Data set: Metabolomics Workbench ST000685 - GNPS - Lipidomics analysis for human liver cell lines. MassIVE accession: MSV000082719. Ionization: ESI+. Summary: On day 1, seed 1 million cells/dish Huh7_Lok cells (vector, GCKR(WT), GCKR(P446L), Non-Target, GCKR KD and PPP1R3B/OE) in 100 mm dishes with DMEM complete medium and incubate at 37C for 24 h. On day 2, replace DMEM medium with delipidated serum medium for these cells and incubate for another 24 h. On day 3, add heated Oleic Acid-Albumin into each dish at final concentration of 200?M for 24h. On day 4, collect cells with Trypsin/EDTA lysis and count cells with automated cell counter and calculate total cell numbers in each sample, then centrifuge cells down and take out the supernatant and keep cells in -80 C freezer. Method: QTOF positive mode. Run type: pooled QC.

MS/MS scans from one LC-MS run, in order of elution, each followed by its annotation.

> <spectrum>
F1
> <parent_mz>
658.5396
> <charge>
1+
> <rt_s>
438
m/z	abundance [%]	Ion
269.2263	6.26	C20H29+
285.2183	11.85
287.2361	9.39	C20H31O+
337.2740	55.71	C21H37O3+
339.2892	55.27	C21H39O3+
359.2546	6.28
361.2711	16.19	C23H37O3+
623.5048	90.77	C41H67O4+
641.5170	77.98	C41H69O5+
658.5416	100.00	C41H72NO5+ (precursor)
Call: Fragments are those of a diacylglycerol. Mass fits DG 38:6, C41H68O5, as [M+NH4]+.

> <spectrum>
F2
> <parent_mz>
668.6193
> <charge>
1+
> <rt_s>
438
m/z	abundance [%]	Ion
283.2634	15.23	C18H35O2+
311.2945	17.15	C20H39O2+
314.2767	0.80
340.2887	0.84
570.2726	1.19
608.3268	0.90
650.5186	1.16
650.6014	1.74
666.4733	0.70
668.6201	100.00	C41H82NO5+ (precursor)
Call: Composition C41H82NO5+; not identified further. Estimated probability 0.95.

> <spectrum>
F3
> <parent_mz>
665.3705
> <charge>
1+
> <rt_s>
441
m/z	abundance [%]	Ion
215.1417	11.78
271.2042	10.81
279.1119	10.88
335.1761	16.32	C21H23N2O2+
493.1938	10.66	C29H24FN5O2+•
549.2542	26.05	C31H30FN8O+
567.2625	67.19	C31H32FN8O2+
605.3187	100.00	C37H40FN5O2+•
623.3256	22.01	C35H40FN8O2+
665.3720	42.94	C38H46FN8O2+ (precursor)
Call: Formula only (level 4): C38H45FN8O2, [M+H]+.

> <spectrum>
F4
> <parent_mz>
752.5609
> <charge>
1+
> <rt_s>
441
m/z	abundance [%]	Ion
203.1788	1.84
269.2262	1.81
294.3160	2.27	C20H40N+
361.2746	48.12	C23H37O3+
392.2930	30.59
466.3311	1.18
484.2815	2.04	C25H43NO6P+
611.5399	6.78	C41H71O3+
734.5500	2.57	C43H77NO6P+
752.5605	100.00	C43H79NO7P+ (precursor)
Call: [M+H]+ of PE O-38:5, C43H78NO7P. Estimated probability 0.99.

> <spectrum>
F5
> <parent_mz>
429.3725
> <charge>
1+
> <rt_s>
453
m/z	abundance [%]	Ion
137.0939	2.31
163.1133	2.32
165.0903	41.24	C10H13O2+
191.1058	5.12	C12H15O2+
205.1194	6.42
215.1446	2.22
233.1594	3.24
289.2165	2.58	C19H29O2+
401.3463	4.55
429.3737	100.00	C29H49O2+ (precursor)
Call: Composition C29H49O2+; not identified further. Estimated probability 0.98.

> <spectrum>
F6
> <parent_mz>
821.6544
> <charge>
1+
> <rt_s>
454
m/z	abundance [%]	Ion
184.0718	0.54
616.5905	0.52
638.5847	13.51
762.5776	25.27	C43H82NNaO6P+
819.0076	0.61
821.6505	100.00	C46H91N2NaO6P+ (precursor)
Call: Ion C46H91N2NaO6P+, likely [M+Na]+ of C46H91N2O6P; structure open. Likely class: Sphingolipids. Estimated probability 0.99.

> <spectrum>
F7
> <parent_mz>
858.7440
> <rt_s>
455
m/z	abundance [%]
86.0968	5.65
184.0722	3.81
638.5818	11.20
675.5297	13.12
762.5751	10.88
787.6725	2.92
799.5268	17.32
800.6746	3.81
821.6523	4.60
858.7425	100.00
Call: No annotation.

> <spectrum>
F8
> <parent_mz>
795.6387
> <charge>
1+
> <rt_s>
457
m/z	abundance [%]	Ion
184.0723	1.33
612.5696	12.70
736.5620	24.05	C41H80NNaO6P+
793.0782	0.77
795.6344	100.00	C44H89N2NaO6P+ (precursor)
Call: Ion C44H89N2NaO6P+, likely [M+Na]+ of C44H89N2O6P; structure open. Likely class: Sphingolipids. Estimated probability 0.97.

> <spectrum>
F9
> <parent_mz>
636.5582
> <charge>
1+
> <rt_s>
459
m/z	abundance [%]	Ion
263.2374	3.07
337.2747	67.14	C21H37O3+
339.2903	74.56	C21H39O3+
601.5212	100.00	C39H69O4+
619.5316	30.32	C39H71O5+
636.5587	69.87	C39H74NO5+ (precursor)
Call: diacylglycerol; DG 18:1_18:2; C39H70O5; [M+NH4]+. Chain lengths come from the fragments; sn-positions and double-bond positions are open.

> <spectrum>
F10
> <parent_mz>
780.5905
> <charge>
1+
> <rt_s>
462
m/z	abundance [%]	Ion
184.0714	1.89
389.3055	31.10	C25H41O3+
392.2928	12.50
512.3129	1.02
575.5078	1.45
597.4865	5.98
639.5710	3.84	C43H75O3+
721.4764	6.83
762.5820	1.52	C45H81NO6P+
780.5794	100.00
Call: Composition C45H83NO7P+; not identified further. Likely class: Glycerophospholipids. Estimated probability 1.00.

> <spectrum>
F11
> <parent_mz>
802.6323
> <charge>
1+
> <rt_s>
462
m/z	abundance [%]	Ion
184.0731	34.16	C5H15NO4P+
185.0754	3.08
186.0777	2.08
198.0887	1.21
640.6257	2.12	C40H82NO4+
759.5337	2.12
784.6709	1.21
800.0201	1.40
800.0859	1.00
802.6354	100.00	C45H89NO8P+ (precursor)
Call: Fragments are those of a phosphatidylcholine. Mass fits PC 37:1, C45H88NO8P, as [M+H]+. Sum composition; the individual chains are not resolved.

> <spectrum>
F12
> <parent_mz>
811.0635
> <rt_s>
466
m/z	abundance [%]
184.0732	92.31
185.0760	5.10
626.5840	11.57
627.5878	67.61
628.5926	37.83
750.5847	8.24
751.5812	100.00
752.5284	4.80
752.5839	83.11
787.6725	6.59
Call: No annotation.

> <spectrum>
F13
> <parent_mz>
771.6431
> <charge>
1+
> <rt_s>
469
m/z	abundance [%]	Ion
184.0724	19.60	C5H15NO4P+
185.0763	3.32
264.2679	8.55	C18H34N+
390.3732	2.49
612.6086	36.58	C42H78NO+
630.5499	2.89
630.6185	100.00	C42H80NO2+
710.5833	3.44
712.5352	8.07
753.6276	15.56	C44H86N2O5P+
Call: Composition C44H88N2O6P+; not identified further. Likely class: Organic phosphoric acids and derivatives. Estimated probability 0.97.

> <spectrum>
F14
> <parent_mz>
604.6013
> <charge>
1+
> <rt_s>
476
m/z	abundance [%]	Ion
236.2365	10.53	C16H30N+
250.2543	3.12	C17H32N+
252.2684	2.34	C17H34N+
254.2495	2.16
264.2670	36.87	C18H34N+
282.2799	5.10	C18H36NO+
340.3584	1.57	C22H46NO+
574.5970	1.24
586.5908	9.66	C40H76NO+
604.6015	100.00	C40H78NO2+ (precursor)
Call: [M+H-H2O]+ of Cer 18:1;O2/22:0, C40H79NO3 (rule-based lipid annotation).

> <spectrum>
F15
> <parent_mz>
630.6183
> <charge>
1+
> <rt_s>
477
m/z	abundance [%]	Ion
252.2683	2.42	C17H34N+
262.2505	0.70
264.2681	32.35	C18H34N+
282.2793	4.69	C18H36NO+
392.3869	1.82	C26H50NO+
600.6045	1.40	C41H78NO+
612.6069	15.73	C42H78NO+
630.6179	100.00	C42H80NO2+ (precursor)
Call: ceramide; Cer 18:1;O2/24:1; C42H81NO3; [M+H-H2O]+.

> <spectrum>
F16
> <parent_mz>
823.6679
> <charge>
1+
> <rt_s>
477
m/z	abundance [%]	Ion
184.0727	1.02
640.6006	11.16
764.5936	23.45	C43H84NNaO6P+
821.0087	0.56
823.6669	100.00	C46H93N2NaO6P+ (precursor)
Call: [M+Na]+ of SM 41:1;O2, C46H93N2O6P. Estimated probability 0.95.

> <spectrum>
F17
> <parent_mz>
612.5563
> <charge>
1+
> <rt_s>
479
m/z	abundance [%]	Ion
313.2743	40.80	C19H37O3+
339.2900	39.87	C21H39O3+
577.5199	100.00	C37H69O4+
595.5291	5.54	C37H71O5+
612.5561	21.00	C37H74NO5+ (precursor)
Call: [M+NH4]+ of DG 16:0_18:1, C37H70O5 (rule-based lipid annotation). Chain lengths come from the fragments; sn-positions and double-bond positions are open.

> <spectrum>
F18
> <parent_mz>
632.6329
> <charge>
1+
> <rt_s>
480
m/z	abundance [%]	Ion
262.2531	4.46	C18H32N+
263.2513	4.59
264.2685	26.15	C18H34N+
265.2723	2.86
282.2787	4.05	C18H36NO+
283.2820	2.03
602.6194	3.22	C41H80NO+
614.6180	9.91	C42H80NO+
617.5165	6.94
632.6310	100.00	C42H82NO2+ (precursor)
Call: Lipid: Cer 18:1;O2/24:0 (C42H83NO3, [M+H-H2O]+).

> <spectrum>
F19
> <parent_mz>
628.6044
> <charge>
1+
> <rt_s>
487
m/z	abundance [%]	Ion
250.2525	2.66	C17H32N+
252.2691	1.13
262.2530	31.37	C18H32N+
264.2685	11.73	C18H34N+
280.2632	4.43	C18H34NO+
282.2784	1.69	C18H36NO+
598.5925	1.95	C41H76NO+
610.5919	8.40	C42H76NO+
628.6019	100.00	C42H78NO2+ (precursor)
Call: Composition C42H78NO2+; not identified further. Estimated probability 1.00.

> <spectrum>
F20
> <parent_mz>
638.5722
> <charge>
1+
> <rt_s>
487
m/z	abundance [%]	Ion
337.2737	7.77	C21H37O3+
339.2899	27.76	C21H39O3+
341.3057	8.17	C21H41O3+
603.5359	100.00	C39H71O4+
621.5458	3.68
638.5745	21.51	C39H76NO5+ (precursor)
Call: DG 18:1_18:1, C39H72O5, [M+NH4]+; diacylglycerol by its class-specific fragments.
